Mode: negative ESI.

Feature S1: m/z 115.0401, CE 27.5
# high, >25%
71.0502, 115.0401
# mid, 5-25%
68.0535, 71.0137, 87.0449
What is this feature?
Composition C5H7O3-; not identified further.
Peaks: 115.0401 = C5H7O3- precursor; 87.0449 = C4H7O2-; 71.0502 = C4H7O-; 71.0137 = C3H3O2-

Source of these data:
Study organism: Stemona japonica
Mass spectrometer: Q Exactive
Study: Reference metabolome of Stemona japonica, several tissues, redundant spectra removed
